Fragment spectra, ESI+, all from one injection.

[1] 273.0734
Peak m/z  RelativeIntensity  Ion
107.0485  8  C7H7O+ loss of C8H6O4
121.0294  1
121.0598  1
123.0416  29  C7H7O2+ loss of C8H6O3
124.0467  1
147.0459  1
151.0376  11  C8H7O3+ loss of C7H6O2
152.0425  1
153.0175  8  C7H5O4+ loss of C8H8O
154.0219  1
161.0275  1
179.0318  15  C9H7O4+ loss of C6H6O
180.0350  2
181.0657  1
199.0743  2  C13H11O2+ loss of C2H2O3
200.0721  1
225.0516  6  C14H9O3+ loss of CH4O2
226.0497  1
227.0702  8  C14H11O3+ loss of CH2O2
228.0742  2
245.0773  1  C14H13O4+ loss of CO
255.0630  19  C15H11O4+ loss of H2O
256.0615  2
273.0733  100  C15H13O5+ (precursor)
-> Ion formula C15H13O5+; adduct and structure open. Elutes at 4.1 min.

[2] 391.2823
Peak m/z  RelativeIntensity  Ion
95.0838  18  C7H11+
107.0853  14  C8H11+
109.1004  20  C8H13+
113.1306  12  C8H17+
119.0846  26  C9H11+
147.1098  12
149.1313  16  C11H17+
157.1016  13
159.1162  30  C12H15+
173.1287  16
187.1527  16
193.1281  12
199.1434  20
208.1215  14
215.1792  18  C16H23+ loss of C8H16O4
227.1776  18  C17H23+ loss of C7H16O4
237.1810  12  C15H25O2+ loss of C9H14O2
337.2487  23  C24H33O+ loss of 3 H2O
337.2759  17
353.2481  69
355.2610  100  C24H35O2+ loss of 2 H2O
356.2651  19
371.2573  37
372.2672  12
373.2719  94  C24H37O3+ loss of H2O
374.2852  18
381.7924  19
389.2611  29
-> Ion formula C24H39O4+; adduct and structure open. Class: Steroids and steroid derivatives. Elutes at 5.4 min.

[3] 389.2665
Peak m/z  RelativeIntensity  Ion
119.0850  4  C9H11+
123.0733  3
135.1119  3
145.1033  4
147.1155  3  C11H15+
157.0996  11  C12H13+
159.1171  3
173.1288  5
174.1379  3
175.1077  3
181.1068  3
185.1298  4  C14H17+
189.1270  3  C13H17O+
195.1390  3
199.1478  3  C15H19+ loss of C9H18O4
241.1610  3
255.2141  4
313.2099  6
317.2211  4  C24H29+ loss of H8O4
335.2344  9  C24H31O+ loss of 3 H2O
343.2648  5
353.2462  22  C24H33O2+ loss of 2 H2O
354.2490  6
355.2630  4
371.2559  24  C24H35O3+ loss of H2O
372.2545  6
387.3361  3
389.2674  100  C24H37O4+ (precursor)
-> Ion formula C24H37O4+; adduct and structure open. Class: Steroids and steroid derivatives. Elutes at 5.5 min.
Structure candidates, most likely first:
  3,12-Diketocholanic acid, CC(CCC(=O)O)C1CCC2C3CCC4CC(=O)CCC4(C)C3CC(=O)C12C as [M+H]+ 0.10
  CC(CCC(=O)O)C1CCC2C3C(O)C(O)C4CC(O)CCC4(C)C3CC(O)C12C as [M+H-2H2O]+ 0.07
  3,7-Diketocholanic acid, CC(CCC(=O)O)C1CCC2C3C(=O)CC4CC(=O)CCC4(C)C3CCC12C as [M+H]+ 0.04
  3beta,7alpha,12alpha-Trihydroxychol-5-en-24-oic Acid, CC(CCC(=O)O)C1CCC2C3C(O)C=C4CC(O)CCC4(C)C3CC(O)C12C as [M+H-H2O]+ 0.03
  other 0.76

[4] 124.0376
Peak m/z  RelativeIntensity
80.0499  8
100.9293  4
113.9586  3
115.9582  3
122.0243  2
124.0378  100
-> No confident match or formula. Elutes at 6.2 min.

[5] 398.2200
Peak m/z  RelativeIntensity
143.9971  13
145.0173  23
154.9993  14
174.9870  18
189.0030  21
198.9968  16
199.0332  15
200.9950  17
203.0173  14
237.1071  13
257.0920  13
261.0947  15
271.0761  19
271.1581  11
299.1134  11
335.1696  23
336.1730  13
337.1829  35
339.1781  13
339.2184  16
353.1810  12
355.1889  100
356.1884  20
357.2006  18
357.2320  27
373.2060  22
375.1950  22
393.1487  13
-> Unassigned. Elutes at 8.5 min.

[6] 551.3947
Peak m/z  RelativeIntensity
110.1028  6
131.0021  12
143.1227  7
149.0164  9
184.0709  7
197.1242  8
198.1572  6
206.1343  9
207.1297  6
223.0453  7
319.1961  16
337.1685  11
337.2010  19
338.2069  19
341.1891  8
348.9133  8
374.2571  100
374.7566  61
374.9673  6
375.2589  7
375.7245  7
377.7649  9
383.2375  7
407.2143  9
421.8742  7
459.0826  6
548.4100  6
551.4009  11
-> Not annotated. Elutes at 9.2 min.

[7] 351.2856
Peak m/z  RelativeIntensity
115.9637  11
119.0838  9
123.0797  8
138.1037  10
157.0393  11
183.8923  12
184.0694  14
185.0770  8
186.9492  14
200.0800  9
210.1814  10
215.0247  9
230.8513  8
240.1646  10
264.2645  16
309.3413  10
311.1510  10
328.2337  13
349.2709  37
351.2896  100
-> Unassigned. Elutes at 10.4 min.

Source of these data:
Organism or sample type: Mus musculus
Acquired on: maXis
Preparation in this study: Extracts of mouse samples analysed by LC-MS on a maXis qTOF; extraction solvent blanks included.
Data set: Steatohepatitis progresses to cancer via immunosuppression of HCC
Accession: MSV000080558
